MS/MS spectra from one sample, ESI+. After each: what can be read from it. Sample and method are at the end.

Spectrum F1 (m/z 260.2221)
strong (>30%): 224.201 [C14H26NO+ (loss of 2 H2O)] 242.212 [C14H28NO2+ (loss of H2O)] 260.222 [C14H30NO3+ (precursor)]
medium (5-30%): 81.070 [C6H9+] 83.086 [C6H11+] 95.086 [C7H11+] 109.101 [C8H13+] 186.104 225.205 243.215
Annotation?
Likely formula C14H29NO3 ([M+H]+, ion C14H30NO3+). Class: Fatty Acyls. Confidence 0.98. RT = 3.0 min

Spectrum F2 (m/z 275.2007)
strong (>30%): 95.086 [C7H11+] 107.086 [C8H11+] 121.101 [C9H13+] 229.195 [C17H25+ (loss of CH2O2)]
medium (5-30%): 81.070 [C6H9+] 109.101 [C8H13+] 139.112 [C9H15O+] 167.107 [C10H15O2+] 173.133 [C13H17+] 275.201 [C18H27O2+ (precursor)]
What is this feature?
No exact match. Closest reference: 7-ethenyl-1,4a,7-trimethyl-3,4,4b,5,6,9,10,10a-octahydro-2H-phenanthrene-1-carboxylic acid, C=CC1(C)C=C2CCC3C(C)(C(=O)O)CCCC3(C)C2CC1 ([M+H]+ 303.2319), shifted by -28.0313 (-C2H4). That gives C18H26O2 ([M+H]+). Treat the relationship as a lead only. RT = 3.0 min

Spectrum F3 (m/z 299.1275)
strong (>30%): 107.049 [C7H7O+ (*Cc1cccc(O)c1)] 133.065 [C9H9O+]
medium (5-30%): 108.053 134.068 145.065 [C10H9O+] 149.060 [C9H9O2+] 245.096 [C18H13O+ (loss of 3 H2O)] 263.107 [C18H15O2+ (loss of 2 H2O)] 281.117 [C18H17O3+ (loss of H2O)]
weak (<5%): 299.128 [C18H19O4+ (precursor)]
Which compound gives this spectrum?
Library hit: Enterolactone; C18H18O4; [M+H]+; O=C1OCC(Cc2cccc(O)c2)C1Cc1cccc(O)c1. RT = 3.1 min

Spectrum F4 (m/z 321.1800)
strong (>30%): 108.081 [C7H10N+] 126.091 [C7H12NO+] 150.092 [C9H12NO+] 168.102 [C9H14NO2+] 178.086 [C10H12NO2+] 275.175 [C16H23N2O2+ (loss of CH2O2)]
medium (5-30%): 83.086 [C6H11+] 136.076 [C8H10NO+] 196.097 [C10H14NO3+] 303.170 [C17H23N2O3+ (loss of H2O)]
What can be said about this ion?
Likely formula C17H24N2O4 ([M+H]+, ion C17H25N2O4+). Confidence 0.92. RT = 3.1 min

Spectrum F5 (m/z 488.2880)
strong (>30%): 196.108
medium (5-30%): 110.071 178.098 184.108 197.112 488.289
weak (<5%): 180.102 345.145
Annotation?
Unassigned. RT = 3.1 min

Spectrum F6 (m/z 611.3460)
strong (>30%): 301.154 [C17H21N2O3+] 343.166 [C19H23N2O4+] 344.174 [C19H24N2O4+•] 468.250 [C26H34N3O5+] 469.253 593.334 [C33H45N4O6+ (loss of H2O)]
medium (5-30%): 86.097 [C5H12N+] 180.102 [C10H14NO2+] 345.177 594.338
Which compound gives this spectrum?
Likely formula C33H46N4O7 ([M+H]+, ion C33H47N4O7+). Class: Tetrapyrroles and derivatives. Confidence 0.96. RT = 3.1 min

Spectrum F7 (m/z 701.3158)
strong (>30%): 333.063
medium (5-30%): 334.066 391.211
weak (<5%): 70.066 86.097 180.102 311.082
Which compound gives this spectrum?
Unknown. RT = 3.1 min

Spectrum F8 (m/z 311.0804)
strong (>30%): 156.012 [C6H6NO2S+] 156.077 [C6H10N3O2+] 311.080 [C12H15N4O4S+ (precursor)]
medium (5-30%): 92.050 [C6H6N+] 108.045 [C6H6NO+] 218.023 [C6H8N3O4S+ (loss of C6H7N)] 245.103 [C12H13N4O2+ (loss of H2O2S)]
weak (<5%): 155.069 157.015 157.081
What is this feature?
C12H14N4O4S, seen as [M+H]+. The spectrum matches Sulfadimethoxine, COc1cc(NS(=O)(=O)c2ccc(N)cc2)nc(OC)n1 (MSI level 2). Could also be Sulfadoxine (COc1ncnc(NS(=O)(=O)c2ccc(N)cc2)c1OC). (Benzene and substituted derivatives). RT = 3.1 min

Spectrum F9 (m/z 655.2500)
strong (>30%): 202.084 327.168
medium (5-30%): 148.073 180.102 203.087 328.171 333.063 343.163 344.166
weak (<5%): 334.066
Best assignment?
No annotation. RT = 3.1 min

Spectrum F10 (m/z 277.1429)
strong (>30%): 135.081 [C9H11O+] 163.076 [C10H11O2+]
medium (5-30%): 164.079 259.133 [C16H19O3+ (loss of H2O)] 277.143 [C16H21O4+ (precursor)]
weak (<5%): 161.060 [C10H9O2+] 260.136
What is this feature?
Ion formula C16H21O4+; adduct and structure open. Confidence 0.99. RT = 3.1 min

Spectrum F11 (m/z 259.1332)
strong (>30%): 123.044 [C7H7O2+]
medium (5-30%): 124.048 136.112 149.060 [C9H9O2+] 161.060 [C10H9O2+ (loss of C6H10O)] 163.076 [C10H11O2+ (loss of C6H8O)] 259.133 [C16H19O3+ (precursor)]
weak (<5%): 69.070 [C5H9+] 81.070 [C6H9+] 212.083
Best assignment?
Ion formula C16H19O3+; adduct and structure open. Confidence 0.99. RT = 3.1 min

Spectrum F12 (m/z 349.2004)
strong (>30%): 81.070 [C6H9+] 95.086 [C7H11+] 107.086 [C8H11+] 167.071 [C9H11O3+] 267.175 [C19H23O+ (loss of CH6O4)] 285.185 [C19H25O2+ (loss of CH2O2 + H2O)] 331.190 [C20H27O4+ (loss of H2O)] 331.227 349.201 [C20H29O5+ (precursor)]
medium (5-30%): 303.196 [C19H27O3+ (loss of CH2O2)]
Which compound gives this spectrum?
Ion formula C20H29O5+; adduct and structure open. Confidence 0.99. RT = 3.2 min

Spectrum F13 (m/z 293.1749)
strong (>30%): 229.159 [C16H21O+ (loss of CH2O2 + H2O)] 275.164 [C17H23O3+ (loss of H2O)]
medium (5-30%): 95.086 [C7H11+] 173.097 [C12H13O+] 201.164 [C15H21+ (loss of C2H4O4)] 211.149 [C16H19+ (loss of CH6O4)] 230.163 276.167 293.175 [C17H25O4+ (precursor)]
weak (<5%): 147.081 [C10H11O+]
Best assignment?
Tentative composition C17H25O4+. Confidence 0.80. RT = 3.2 min

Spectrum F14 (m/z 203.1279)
strong (>30%): 69.070 [C5H9+] 81.070 [C6H9+] 121.101 [C9H13+ (loss of CH6O4)] 139.112 [C9H15O+ (loss of CH2O2 + H2O)] 203.128 [C10H19O4+ (precursor)]
medium (5-30%): 93.070 [C7H9+] 95.086 [C7H11+] 97.065 [C6H9O+] 97.101 [C7H13+] 140.115
Best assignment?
[M+H]+, C10H18O4, O=C(O)CCCCCCCCC(=O)O, Sebacic acid [level 2] Lipid shorthand: FA 10:1;O2. RT = 3.2 min

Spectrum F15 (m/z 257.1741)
strong (>30%): 193.159 [C13H21O+ (loss of CH2O2 + H2O)] 221.154 [C14H21O2+ (loss of 2 H2O)]
medium (5-30%): 95.086 [C7H11+] 97.065 [C6H9O+] 99.081 [C6H11O+] 113.060 [C6H9O2+] 125.060 [C7H9O2+] 175.148 [C13H19+ (loss of CH6O4)] 194.162 239.164 [C14H23O3+ (loss of H2O)]
What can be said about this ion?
Ion formula C14H25O4+; adduct and structure open. Confidence 1.00. RT = 3.2 min

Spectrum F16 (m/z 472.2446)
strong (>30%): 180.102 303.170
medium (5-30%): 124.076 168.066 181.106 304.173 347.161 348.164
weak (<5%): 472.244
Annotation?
Unassigned. RT = 3.2 min

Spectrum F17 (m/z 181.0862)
strong (>30%): 135.081 [C9H11O+ (loss of CH2O2)] 181.086 [C10H13O3+ (precursor)]
medium (5-30%): 56.965 97.992 116.002 120.081 136.084 138.091 149.036 158.041
Identity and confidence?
Likely formula C10H12O3 ([M+H]+, ion C10H13O3+). Confidence 0.92. RT = 3.2 min

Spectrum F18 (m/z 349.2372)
strong (>30%): 81.070 [C6H9+] 95.086 [C7H11+] 105.070 [C8H9+] 107.086 [C8H11+] 145.101 [C11H13+] 147.117 [C11H15+] 295.203 313.215 [C21H29O2+ (loss of 2 H2O)] 331.227 [C21H31O3+ (loss of H2O)] 349.238 [C21H33O4+ (precursor)]
What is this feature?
Ion formula C21H33O4+; adduct and structure open. Confidence 1.00. RT = 3.2 min

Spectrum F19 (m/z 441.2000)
strong (>30%): 177.055 [C10H9O3+]
medium (5-30%): 145.029 [C9H5O2+] 178.058 265.155 [C14H21N2O3+] 369.242 387.254
weak (<5%): 150.102 248.129 [C14H18NO3+] 266.159 351.234
What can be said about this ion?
[M+H]+ of C24H28N2O6. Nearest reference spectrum Diferuloyl putrescine, COc1cc(C=CC(=O)NCCCCNC(=O)C=Cc2ccc(O)c(OC)c2)ccc1O; the fit is partial, so an isomer is as likely. Class: Benzenoids / Phenols. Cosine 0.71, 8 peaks. RT = 3.2 min

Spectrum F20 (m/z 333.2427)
strong (>30%): 149.096 [C10H13O+]
medium (5-30%): 95.086 [C7H11+] 145.101 [C11H13+] 167.107 [C10H15O2+] 269.190 [C19H25O+ (loss of C2H8O2)] 287.200 [C19H27O2+ (loss of C2H6O)] 297.221 [C21H29O+ (loss of 2 H2O)] 315.195 315.232 [C21H31O2+ (loss of H2O)] 333.243 [C21H33O3+ (precursor)]
What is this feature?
Ion formula C21H33O3+; adduct and structure open. Confidence 1.00. RT = 3.2 min

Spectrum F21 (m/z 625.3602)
strong (>30%): 301.154 [C17H21N2O3+] 343.166 [C19H23N2O4+] 344.173 [C19H24N2O4+•] 468.250 [C26H34N3O5+] 469.254 593.334 [C33H45N4O6+ (loss of CH4O)]
medium (5-30%): 180.102 [C10H14NO2+] 329.149 [C18H21N2O4+] 345.177 594.338
What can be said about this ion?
Likely formula C34H48N4O7 ([M+H]+, ion C34H49N4O7+). Confidence 0.97. RT = 3.2 min

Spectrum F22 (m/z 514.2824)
strong (>30%): 95.086 [C7H11+] 126.022 [C2H8NO3S+] 145.101 [C11H13+] 159.117 [C12H15+] 253.195 [C19H25+] 307.242 [C23H31+] 325.253 [C23H33O+] 335.237 [C24H31O+] 353.248 [C24H33O2+] 478.262 [C26H40NO5S+ (loss of 2 H2O)]
Identity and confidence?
Likely formula C26H43NO7S ([M+H]+, ion C26H44NO7S+). Class: Steroids and steroid derivatives. Confidence 0.96. RT = 3.3 min.
Ranked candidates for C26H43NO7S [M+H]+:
  CC(=CCC(=O)NCCS(=O)(=O)O)C1CCC2C3C(O)C(O)C4CC(O)CCC4(C)C3CCC12C (in silico) (0.20)
  CC(C=CC(=O)NCCS(=O)(=O)O)C1CCC2C3C(O)CC4CC(O)CCC4(C)C3CC(O)C12C (in silico) (0.03)
  other (0.77)

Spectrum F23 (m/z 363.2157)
strong (>30%): 57.070 [C4H9+] 95.086 [C7H11+] 107.086 [C8H11+] 145.101 [C11H13+] 149.024 [C8H5O3+] 281.189 [C20H25O+ (loss of CH6O4)] 299.200 [C20H27O2+ (loss of CH2O2 + H2O)] 327.196 [C21H27O3+ (loss of 2 H2O)] 345.206 [C21H29O4+ (loss of H2O)] 363.218 [C21H31O5+ (precursor)]
Best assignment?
Likely formula C21H30O5 ([M+H]+, ion C21H31O5+). Confidence 0.95. RT = 3.3 min

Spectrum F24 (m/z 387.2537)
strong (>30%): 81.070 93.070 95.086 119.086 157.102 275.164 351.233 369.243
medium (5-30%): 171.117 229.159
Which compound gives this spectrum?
Not annotated. RT = 3.3 min

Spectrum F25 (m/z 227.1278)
strong (>30%): 135.117 [C10H15+ (loss of C2H4O4)] 163.112 [C11H15O+ (loss of CH2O2 + H2O)] 227.128 [C12H19O4+ (precursor)]
medium (5-30%): 93.070 [C7H9+] 95.086 [C7H11+] 107.086 [C8H11+] 121.101 [C9H13+] 145.101 [C11H13+ (loss of CH6O4)] 164.115 181.122 [C11H17O2+ (loss of CH2O2)]
Annotation?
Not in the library, but it fragments like Dodecanedioic acid (O=C(O)CCCCCCCCCCC(=O)O) offset by -4.0313 = -H4. Likely C12H18O4, observed as [M+H]+. Treat the relationship as a lead only. RT = 3.4 min

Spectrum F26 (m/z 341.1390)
strong (>30%): 71.050 [C4H7O+] 109.065 [C7H9O+] 113.060 [C6H9O2+] 131.086 [C10H11+] 137.060 [C8H9O2+] 269.154 [C18H21O2+ (loss of C2O3)] 291.101 [C19H15O3+ (loss of CH6O2)]
medium (5-30%): 93.070 [C7H9+] 287.164 305.174
What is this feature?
Tentative composition C20H21O5+. Confidence 0.79. RT = 3.4 min

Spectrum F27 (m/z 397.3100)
strong (>30%): 81.070 [C6H9+] 99.081 [C6H11O+] 109.101 [C8H13+] 157.101 [C12H13+] 159.117 [C12H15+] 253.195 [C19H25+] 271.205 [C19H27O+] 327.232 [C22H31O2+ (loss of C5H10)] 379.299 [C27H39O+ (loss of H2O)] 397.311 [C27H41O2+ (precursor)]
What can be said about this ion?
Ion formula C27H41O2+; adduct and structure open. Class: Steroids and steroid derivatives. Confidence 1.00. RT = 3.4 min

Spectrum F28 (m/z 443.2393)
strong (>30%): 443.240 [C24H36NaO6+ (precursor)]
medium (5-30%): 168.102 353.248 389.269 425.230 [C24H34NaO5+ (loss of H2O)] 426.233
weak (<5%): 107.049 [C7H7O+] 109.101 [C8H13+] 371.258 390.273
Annotation?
Likely formula C24H36O6 ([M+Na]+, ion C24H36NaO6+). Confidence 0.95. RT = 3.4 min

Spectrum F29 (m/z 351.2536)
strong (>30%): 107.086 [C8H11+] 121.101 [C9H13+] 133.101 [C10H13+] 147.117 [C11H15+] 159.117 [C12H15+] 269.190 [C19H25O+ (loss of C2H10O3)] 297.220 [C21H29O+ (loss of 3 H2O)] 315.232 [C21H31O2+ (loss of 2 H2O)] 333.242 [C21H33O3+ (loss of H2O)] 351.254 [C21H35O4+ (precursor)]
What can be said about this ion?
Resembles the [M+H-H2O]+ spectrum of aphidicolin (CC1(CO)C(O)CCC2(C)C1CCC1CC3CC12CCC3(O)CO, m/z 321.2424); the precursor differs by +CH2O. Ion formula C21H35O4+. Treat the relationship as a lead only. RT = 3.4 min

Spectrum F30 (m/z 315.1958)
strong (>30%): 175.112 [C12H15O+] 251.180 [C19H23+ (loss of CH2O2 + H2O)] 269.190 [C19H25O+ (loss of CH2O2)]
medium (5-30%): 95.086 [C7H11+] 145.101 [C11H13+] 147.081 [C10H11O+] 195.117 [C15H15+] 270.193 297.185 [C20H25O2+ (loss of H2O)] 315.197 [C20H27O3+ (precursor)]
Which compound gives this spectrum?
Ion formula C20H27O3+; adduct and structure open. Confidence 1.00. RT = 3.4 min

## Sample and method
Species: Rattus norvegicus
Mass spectrometer: Q Exactive
Preparation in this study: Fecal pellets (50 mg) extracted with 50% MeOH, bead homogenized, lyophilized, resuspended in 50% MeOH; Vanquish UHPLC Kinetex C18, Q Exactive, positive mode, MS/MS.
Material: feces
Project: ONR RatStudy
Keywords: Sleep Deprivation
